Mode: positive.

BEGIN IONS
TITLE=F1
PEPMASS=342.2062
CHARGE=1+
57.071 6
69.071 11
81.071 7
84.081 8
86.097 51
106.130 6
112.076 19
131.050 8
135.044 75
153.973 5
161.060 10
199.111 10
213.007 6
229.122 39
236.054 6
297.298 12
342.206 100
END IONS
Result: Composition C21H28NO3+; not identified further. Class: Benzodioxoles. Estimated probability 1.00. It comes off at 33.6 min.
Peak formulas, by exact mass: 342.206 = C21H28NO3+ (precursor); 161.060 = C10H9O2+; 135.044 = C8H7O2+; 131.050 = C9H7O+; 112.076 = C6H10NO+; 86.097 = C5H12N+; 84.081 = C5H10N+; 81.071 = C6H9+; 69.071 = C5H9+; 57.071 = C4H9+

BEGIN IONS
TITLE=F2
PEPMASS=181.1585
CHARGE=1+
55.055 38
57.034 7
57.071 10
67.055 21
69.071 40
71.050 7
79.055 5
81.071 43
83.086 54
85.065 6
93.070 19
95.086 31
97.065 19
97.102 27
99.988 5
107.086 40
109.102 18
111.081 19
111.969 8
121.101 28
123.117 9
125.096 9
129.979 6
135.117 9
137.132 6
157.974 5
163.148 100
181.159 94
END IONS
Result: Composition C12H21O+; not identified further. Estimated probability 1.00. It comes off at 33.1 min.
Peak formulas, by exact mass: 181.159 = C12H21O+ (precursor); 163.148 = C12H19+ loss of H2O; 137.132 = C10H17+ loss of C2H4O; 135.117 = C10H15+ loss of C2H6O; 125.096 = C8H13O+ loss of C4H8; 123.117 = C9H15+ loss of C3H6O; 121.101 = C9H13+ loss of C3H8O; 111.081 = C7H11O+ loss of C5H10; 109.102 = C8H13+ loss of C4H8O; 107.086 = C8H11+ loss of C4H10O; 97.102 = C7H13+ loss of C5H8O; 97.065 = C6H9O+ loss of C6H12; 95.086 = C7H11+ loss of C5H10O; 93.070 = C7H9+ loss of C5H12O; 85.065 = C5H9O+ loss of C7H12; 83.086 = C6H11+ loss of C6H10O; 81.071 = C6H9+; 79.055 = C6H7+; 71.050 = C4H7O+; 69.071 = C5H9+; 67.055 = C5H7+; 57.071 = C4H9+; 57.034 = C3H5O+; 55.055 = C4H7+

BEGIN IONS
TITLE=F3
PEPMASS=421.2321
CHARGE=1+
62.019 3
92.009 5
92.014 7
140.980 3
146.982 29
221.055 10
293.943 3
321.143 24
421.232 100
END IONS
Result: C18H39NaO7P+; most likely C18H39O7P as [M+Na]+. No structure assigned. Class: Organic phosphoric acids and derivatives. Estimated probability 0.97. It comes off at 34.1 min.
Peak formulas, by exact mass: 421.232 = C18H39NaO7P+ (precursor); 221.055 = C6H15NaO5P+; 146.982 = C2H5NaO4P+
Possible structures for C18H39O7P [M+Na]+ (probability): 0.17 Tri(butoxyethyl)phosphate, CCCCOCCOP(=O)(OCCOCCCC)OCCOCCCC; 0.83 not listed

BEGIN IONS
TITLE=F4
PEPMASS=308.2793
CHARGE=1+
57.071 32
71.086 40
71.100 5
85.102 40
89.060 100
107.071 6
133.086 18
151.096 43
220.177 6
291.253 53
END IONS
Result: C16H38NO4+; most likely C16H34O4 as [M+NH4]+. No structure assigned. Class: Organooxygen compounds. Estimated probability 0.97. It comes off at 33.0 min.
Peak formulas, by exact mass: 151.096 = C6H15O4+; 107.071 = C4H11O3+; 85.102 = C6H13+; 71.086 = C5H11+; 57.071 = C4H9+
Possible structures for C16H34O4 [M+NH4]+ (probability): 0.49 2-[2-(2-decoxyethoxy)ethoxy]ethanol, CCCCCCCCCCOCCOCCOCCO; 0.14 2-[2-[2-(8-methylnonoxy)ethoxy]ethoxy]ethanol, CC(C)CCCCCCCOCCOCCOCCO; 0.06 2-[2-[2-(3-methylnonoxy)ethoxy]ethoxy]ethanol, CCCCCCC(C)CCOCCOCCOCCO; 0.04 2-[2-[2-(7-methylnonoxy)ethoxy]ethoxy]ethanol, CCC(C)CCCCCCOCCOCCOCCO; 0.27 not listed

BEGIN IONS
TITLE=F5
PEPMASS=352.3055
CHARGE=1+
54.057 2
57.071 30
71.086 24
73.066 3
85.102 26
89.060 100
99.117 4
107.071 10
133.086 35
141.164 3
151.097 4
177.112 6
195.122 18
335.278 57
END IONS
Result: C18H42NO5+; most likely C18H38O5 as [M+NH4]+. No structure assigned. Class: Organooxygen compounds. Estimated probability 0.96. It comes off at 33.1 min.
Peak formulas, by exact mass: 151.097 = C6H15O4+; 107.071 = C4H11O3+; 85.102 = C6H13+; 71.086 = C5H11+; 57.071 = C4H9+
Possible structures for C18H38O5 [M+NH4]+ (probability): 0.37 2-[2-[2-(2-decoxyethoxy)ethoxy]ethoxy]ethanol, CCCCCCCCCCOCCOCCOCCOCCO; 0.05 2-[2-[2-[2-(8-methylnonoxy)ethoxy]ethoxy]ethoxy]ethanol, CC(C)CCCCCCCOCCOCCOCCOCCO; 0.58 not listed

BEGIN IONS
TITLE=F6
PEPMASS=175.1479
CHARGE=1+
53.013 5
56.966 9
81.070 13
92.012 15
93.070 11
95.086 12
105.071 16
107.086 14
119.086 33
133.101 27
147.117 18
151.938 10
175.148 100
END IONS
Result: Composition C13H19+; not identified further. Estimated probability 1.00. It comes off at 33.8 min.
Peak formulas, by exact mass: 175.148 = C13H19+ (precursor); 147.117 = C11H15+ loss of C2H4; 133.101 = C10H13+ loss of C3H6; 119.086 = C9H11+ loss of C4H8; 107.086 = C8H11+ loss of C5H8; 105.071 = C8H9+ loss of C5H10; 95.086 = C7H11+ loss of C6H8; 93.070 = C7H9+ loss of C6H10; 81.070 = C6H9+ loss of C7H10
Possible structures for C13H20O [M+H-H2O]+ (probability): 0.12 2,5,5-trimethyl-1,3,6,7-tetrahydronaphthalen-2-ol, CC1(O)CC=C2C(=CCCC2(C)C)C1; 0.03 CC1=CC2=CC(O)CC(C)(C)C2CC1 (in silico); 0.85 not listed

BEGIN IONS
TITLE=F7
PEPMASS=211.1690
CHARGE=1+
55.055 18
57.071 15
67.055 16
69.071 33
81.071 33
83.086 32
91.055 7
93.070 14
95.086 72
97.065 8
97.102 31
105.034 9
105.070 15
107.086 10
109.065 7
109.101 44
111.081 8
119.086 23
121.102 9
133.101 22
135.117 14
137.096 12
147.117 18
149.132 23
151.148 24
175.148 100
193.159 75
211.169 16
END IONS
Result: Composition C13H23O2+; not identified further. Estimated probability 1.00. It comes off at 33.8 min.
Peak formulas, by exact mass: 211.169 = C13H23O2+ (precursor); 193.159 = C13H21O+ loss of H2O; 175.148 = C13H19+ loss of 2 H2O; 151.148 = C11H19+ loss of C2H4O2; 149.132 = C11H17+ loss of C2H6O2; 147.117 = C11H15+ loss of C2H8O2; 137.096 = C9H13O+ loss of C4H10O; 135.117 = C10H15+ loss of C3H8O2; 133.101 = C10H13+ loss of C3H10O2; 121.102 = C9H13+ loss of C4H10O2; 111.081 = C7H11O+; 109.101 = C8H13+; 109.065 = C7H9O+; 107.086 = C8H11+; 105.070 = C8H9+; 97.102 = C7H13+; 97.065 = C6H9O+; 95.086 = C7H11+; 93.070 = C7H9+; 91.055 = C7H7+; 83.086 = C6H11+; 81.071 = C6H9+; 69.071 = C5H9+; 67.055 = C5H7+; 57.071 = C4H9+; 55.055 = C4H7+

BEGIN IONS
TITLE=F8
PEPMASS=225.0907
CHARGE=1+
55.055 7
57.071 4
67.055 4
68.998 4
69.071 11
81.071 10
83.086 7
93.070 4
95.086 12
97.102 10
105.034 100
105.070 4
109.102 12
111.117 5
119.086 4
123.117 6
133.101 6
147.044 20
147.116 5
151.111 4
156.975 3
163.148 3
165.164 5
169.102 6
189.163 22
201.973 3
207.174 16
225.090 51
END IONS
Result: C15H13O2+; most likely C15H12O2 as [M+H]+. No structure assigned. Estimated probability 0.94. It comes off at 33.8 min.
Peak formulas, by exact mass: 225.090 = C15H13O2+ (precursor); 169.102 = C13H13+ loss of C2O2; 147.044 = C9H7O2+ loss of C6H6; 105.070 = C8H9+; 105.034 = C7H5O+; 67.055 = C5H7+; 55.055 = C4H7+
Possible structures for C15H12O2 [M+H]+ (probability): 0.38 Dibenzoylmethane, O=C(CC(=O)c1ccccc1)c1ccccc1; 0.09 4-Hydroxychalcone, O=C(C=Cc1ccc(O)cc1)c1ccccc1; 0.53 not listed

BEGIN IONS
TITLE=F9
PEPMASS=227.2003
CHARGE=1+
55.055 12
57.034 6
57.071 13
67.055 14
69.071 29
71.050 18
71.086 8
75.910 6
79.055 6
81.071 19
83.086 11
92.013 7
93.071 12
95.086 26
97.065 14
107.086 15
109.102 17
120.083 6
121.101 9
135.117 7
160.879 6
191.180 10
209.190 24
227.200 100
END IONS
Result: Composition C14H27O2+; not identified further. Class: Fatty Acyls. Estimated probability 1.00. It comes off at 34.7 min.
Peak formulas, by exact mass: 227.200 = C14H27O2+ (precursor); 209.190 = C14H25O+ loss of H2O; 191.180 = C14H23+ loss of 2 H2O; 121.101 = C9H13+; 109.102 = C8H13+; 107.086 = C8H11+; 97.065 = C6H9O+; 95.086 = C7H11+; 93.071 = C7H9+; 83.086 = C6H11+; 81.071 = C6H9+; 79.055 = C6H7+; 71.086 = C5H11+; 71.050 = C4H7O+; 69.071 = C5H9+; 67.055 = C5H7+; 57.071 = C4H9+; 57.034 = C3H5O+; 55.055 = C4H7+

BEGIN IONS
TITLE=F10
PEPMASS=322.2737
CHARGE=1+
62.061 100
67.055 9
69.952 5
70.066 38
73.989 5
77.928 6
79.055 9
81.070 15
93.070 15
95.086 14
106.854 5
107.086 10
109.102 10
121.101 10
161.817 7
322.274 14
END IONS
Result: [M+H]+ of NAE 18:3, C20H35NO2 (rule-based lipid annotation). It comes off at 34.5 min.
Peak formulas, by exact mass: 322.274 = C20H36NO2+ (precursor); 121.101 = C9H13+; 109.102 = C8H13+; 107.086 = C8H11+; 95.086 = C7H11+; 93.070 = C7H9+; 81.070 = C6H9+; 79.055 = C6H7+; 70.066 = C4H8N+; 67.055 = C5H7+; 62.061 = C2H8NO+

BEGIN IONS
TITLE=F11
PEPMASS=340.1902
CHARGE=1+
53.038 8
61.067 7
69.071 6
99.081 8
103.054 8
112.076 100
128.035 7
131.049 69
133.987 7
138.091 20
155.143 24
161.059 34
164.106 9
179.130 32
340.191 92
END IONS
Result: Composition C21H26NO3+; not identified further. Class: Benzodioxoles. Estimated probability 0.99. It comes off at 32.4 min.
Peak formulas, by exact mass: 340.191 = C21H26NO3+ (precursor); 179.130 = C11H17NO+•; 155.143 = C10H19O+; 131.049 = C9H7O+; 128.035 = C5H6NO3+; 112.076 = C6H10NO+; 103.054 = C8H7+; 99.081 = C6H11O+; 69.071 = C5H9+; 53.038 = C4H5+

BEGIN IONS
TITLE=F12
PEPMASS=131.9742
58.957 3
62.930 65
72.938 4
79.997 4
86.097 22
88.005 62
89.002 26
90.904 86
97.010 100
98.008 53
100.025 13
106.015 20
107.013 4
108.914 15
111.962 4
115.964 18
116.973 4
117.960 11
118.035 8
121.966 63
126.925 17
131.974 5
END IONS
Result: Not annotated. It comes off at 34.3 min.

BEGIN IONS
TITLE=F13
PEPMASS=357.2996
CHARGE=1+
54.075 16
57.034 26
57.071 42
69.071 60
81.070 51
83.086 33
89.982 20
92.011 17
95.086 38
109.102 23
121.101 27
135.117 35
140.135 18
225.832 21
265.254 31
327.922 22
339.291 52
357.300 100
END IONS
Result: C21H41O4+; most likely C21H40O4 as [M+H]+. No structure assigned. Class: Glycerolipids. Estimated probability 0.99. It comes off at 32.8 min.
Peak formulas, by exact mass: 357.300 = C21H41O4+ (precursor); 339.291 = C21H39O3+ loss of H2O; 265.254 = C18H33O+ loss of C3H8O3; 135.117 = C10H15+; 121.101 = C9H13+; 109.102 = C8H13+; 95.086 = C7H11+; 83.086 = C6H11+; 81.070 = C6H9+; 69.071 = C5H9+; 57.071 = C4H9+; 57.034 = C3H5O+

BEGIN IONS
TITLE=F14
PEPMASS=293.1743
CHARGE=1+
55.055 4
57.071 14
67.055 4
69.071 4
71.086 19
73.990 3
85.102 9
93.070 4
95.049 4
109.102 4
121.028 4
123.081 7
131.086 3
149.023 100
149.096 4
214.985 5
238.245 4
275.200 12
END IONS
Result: C17H25O4+; most likely C17H24O4 as [M+H]+. No structure assigned. Class: Benzene and substituted derivatives. Estimated probability 0.96. It comes off at 32.6 min.
Peak formulas, by exact mass: 149.023 = C8H5O3+; 123.081 = C8H11O+; 109.102 = C8H13+; 95.049 = C6H7O+; 93.070 = C7H9+; 85.102 = C6H13+; 71.086 = C5H11+; 69.071 = C5H9+; 67.055 = C5H7+; 57.071 = C4H9+; 55.055 = C4H7+
Possible structures for C17H24O4 [M+H]+ (probability): 0.10 monoisononyl phthalate, CC(C)CCCCCCOC(=O)c1ccccc1C(=O)O; 0.90 not listed

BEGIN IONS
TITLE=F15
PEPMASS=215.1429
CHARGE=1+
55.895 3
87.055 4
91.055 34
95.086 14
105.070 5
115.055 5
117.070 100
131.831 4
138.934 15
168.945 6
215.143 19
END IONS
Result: Composition C15H19O+; not identified further. Estimated probability 1.00. It comes off at 32.4 min.
Peak formulas, by exact mass: 215.143 = C15H19O+ (precursor); 117.070 = C9H9+ loss of C6H10O; 115.055 = C9H7+; 105.070 = C8H9+; 95.086 = C7H11+; 91.055 = C7H7+

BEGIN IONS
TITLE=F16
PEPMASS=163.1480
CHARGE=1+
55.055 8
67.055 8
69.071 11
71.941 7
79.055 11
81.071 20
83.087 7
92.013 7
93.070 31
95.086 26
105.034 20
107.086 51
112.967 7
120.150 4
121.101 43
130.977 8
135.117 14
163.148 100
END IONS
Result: Composition C12H19+; not identified further. May be an in-source fragment. Estimated probability 0.99. It comes off at 33.1 min.
Peak formulas, by exact mass: 163.148 = C12H19+ (precursor); 135.117 = C10H15+ loss of C2H4; 121.101 = C9H13+ loss of C3H6; 107.086 = C8H11+ loss of C4H8; 95.086 = C7H11+ loss of C5H8; 93.070 = C7H9+ loss of C5H10; 83.087 = C6H11+ loss of C6H8; 81.071 = C6H9+ loss of C6H10; 79.055 = C6H7+ loss of C6H12; 69.071 = C5H9+ loss of C7H10; 67.055 = C5H7+ loss of C7H12; 55.055 = C4H7+

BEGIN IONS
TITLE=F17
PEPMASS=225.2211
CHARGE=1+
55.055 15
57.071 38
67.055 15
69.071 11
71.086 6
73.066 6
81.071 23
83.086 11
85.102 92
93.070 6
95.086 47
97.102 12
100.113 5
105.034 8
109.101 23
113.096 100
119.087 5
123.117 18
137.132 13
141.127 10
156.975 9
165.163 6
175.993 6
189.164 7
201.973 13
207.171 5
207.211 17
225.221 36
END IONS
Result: Composition C15H29O+; not identified further. Estimated probability 0.99. It comes off at 33.2 min.
Peak formulas, by exact mass: 225.221 = C15H29O+ (precursor); 207.211 = C15H27+ loss of H2O; 165.163 = C12H21+ loss of C3H8O; 141.127 = C9H17O+ loss of C6H12; 137.132 = C10H17+ loss of C5H12O; 123.117 = C9H15+; 113.096 = C7H13O+; 109.101 = C8H13+; 97.102 = C7H13+; 95.086 = C7H11+; 93.070 = C7H9+; 85.102 = C6H13+; 83.086 = C6H11+; 81.071 = C6H9+; 73.066 = C4H9O+; 71.086 = C5H11+; 69.071 = C5H9+; 67.055 = C5H7+; 57.071 = C4H9+; 55.055 = C4H7+

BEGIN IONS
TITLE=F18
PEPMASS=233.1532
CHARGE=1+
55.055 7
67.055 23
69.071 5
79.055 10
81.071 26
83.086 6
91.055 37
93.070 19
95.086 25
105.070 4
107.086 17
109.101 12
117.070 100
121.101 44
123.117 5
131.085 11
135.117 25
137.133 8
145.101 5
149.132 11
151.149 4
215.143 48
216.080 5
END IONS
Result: Composition C15H21O2+; not identified further. Estimated probability 1.00. It comes off at 32.4 min.
Peak formulas, by exact mass: 215.143 = C15H19O+ loss of H2O; 149.132 = C11H17+ loss of C4H4O2; 145.101 = C11H13+ loss of C4H8O2; 137.133 = C10H17+ loss of C5H4O2; 135.117 = C10H15+ loss of C5H6O2; 131.085 = C10H11+; 123.117 = C9H15+; 121.101 = C9H13+; 117.070 = C9H9+; 109.101 = C8H13+; 107.086 = C8H11+; 105.070 = C8H9+; 95.086 = C7H11+; 93.070 = C7H9+; 91.055 = C7H7+; 83.086 = C6H11+; 81.071 = C6H9+; 79.055 = C6H7+; 69.071 = C5H9+; 67.055 = C5H7+; 55.055 = C4H7+

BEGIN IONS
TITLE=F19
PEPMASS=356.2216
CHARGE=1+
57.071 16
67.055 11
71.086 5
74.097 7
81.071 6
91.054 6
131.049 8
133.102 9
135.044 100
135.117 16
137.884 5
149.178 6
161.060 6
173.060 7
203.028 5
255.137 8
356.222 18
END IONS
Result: Composition C22H30NO3+; not identified further. Class: Benzodioxoles. Estimated probability 1.00. It comes off at 34.4 min.
Peak formulas, by exact mass: 356.222 = C22H30NO3+ (precursor); 173.060 = C11H9O2+; 161.060 = C10H9O2+; 135.117 = C10H15+; 135.044 = C8H7O2+; 133.102 = C10H13+; 131.049 = C9H7O+; 91.054 = C7H7+; 74.097 = C4H12N+; 71.086 = C5H11+; 67.055 = C5H7+; 57.071 = C4H9+

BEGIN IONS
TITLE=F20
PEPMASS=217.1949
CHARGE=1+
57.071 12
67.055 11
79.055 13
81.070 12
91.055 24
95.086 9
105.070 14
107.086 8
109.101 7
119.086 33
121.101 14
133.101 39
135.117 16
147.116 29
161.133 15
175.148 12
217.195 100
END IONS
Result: Composition C16H25+; not identified further. Estimated probability 0.99. It comes off at 33.1 min.
Peak formulas, by exact mass: 217.195 = C16H25+ (precursor); 175.148 = C13H19+ loss of C3H6; 161.133 = C12H17+ loss of C4H8; 135.117 = C10H15+ loss of C6H10; 133.101 = C10H13+ loss of C6H12; 121.101 = C9H13+ loss of C7H12; 119.086 = C9H11+ loss of C7H14; 109.101 = C8H13+; 107.086 = C8H11+; 105.070 = C8H9+; 95.086 = C7H11+; 91.055 = C7H7+; 81.070 = C6H9+; 79.055 = C6H7+; 67.055 = C5H7+; 57.071 = C4H9+

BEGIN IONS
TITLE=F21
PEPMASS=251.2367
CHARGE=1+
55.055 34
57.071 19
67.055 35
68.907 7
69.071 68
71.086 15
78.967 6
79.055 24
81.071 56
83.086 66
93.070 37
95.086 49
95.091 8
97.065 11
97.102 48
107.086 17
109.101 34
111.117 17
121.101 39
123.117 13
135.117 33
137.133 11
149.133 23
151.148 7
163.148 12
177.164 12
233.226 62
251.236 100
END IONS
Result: Composition C17H31O+; not identified further. Estimated probability 1.00. It comes off at 34.0 min.
Peak formulas, by exact mass: 251.236 = C17H31O+ (precursor); 177.164 = C13H21+ loss of C4H10O; 163.148 = C12H19+ loss of C5H12O; 151.148 = C11H19+; 149.133 = C11H17+; 137.133 = C10H17+; 135.117 = C10H15+; 123.117 = C9H15+; 121.101 = C9H13+; 111.117 = C8H15+; 109.101 = C8H13+; 107.086 = C8H11+; 97.102 = C7H13+; 97.065 = C6H9O+; 95.086 = C7H11+; 93.070 = C7H9+; 83.086 = C6H11+; 81.071 = C6H9+; 79.055 = C6H7+; 71.086 = C5H11+; 69.071 = C5H9+; 67.055 = C5H7+; 57.071 = C4H9+; 55.055 = C4H7+

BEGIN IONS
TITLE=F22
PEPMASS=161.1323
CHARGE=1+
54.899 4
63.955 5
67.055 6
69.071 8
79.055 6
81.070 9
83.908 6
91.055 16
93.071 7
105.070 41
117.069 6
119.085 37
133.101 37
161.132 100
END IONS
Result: Composition C12H17+; not identified further. Estimated probability 0.99. It comes off at 33.8 min.
Peak formulas, by exact mass: 161.132 = C12H17+ (precursor); 133.101 = C10H13+ loss of C2H4; 119.085 = C9H11+ loss of C3H6; 117.069 = C9H9+ loss of C3H8; 105.070 = C8H9+ loss of C4H8; 93.071 = C7H9+ loss of C5H8; 91.055 = C7H7+ loss of C5H10; 81.070 = C6H9+ loss of C6H8; 79.055 = C6H7+ loss of C6H10; 69.071 = C5H9+ loss of C7H8; 67.055 = C5H7+ loss of C7H10

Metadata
MS platform: Q Exactive
Method: iterative inclusion list acquisition
Material: sewage sludge
Title: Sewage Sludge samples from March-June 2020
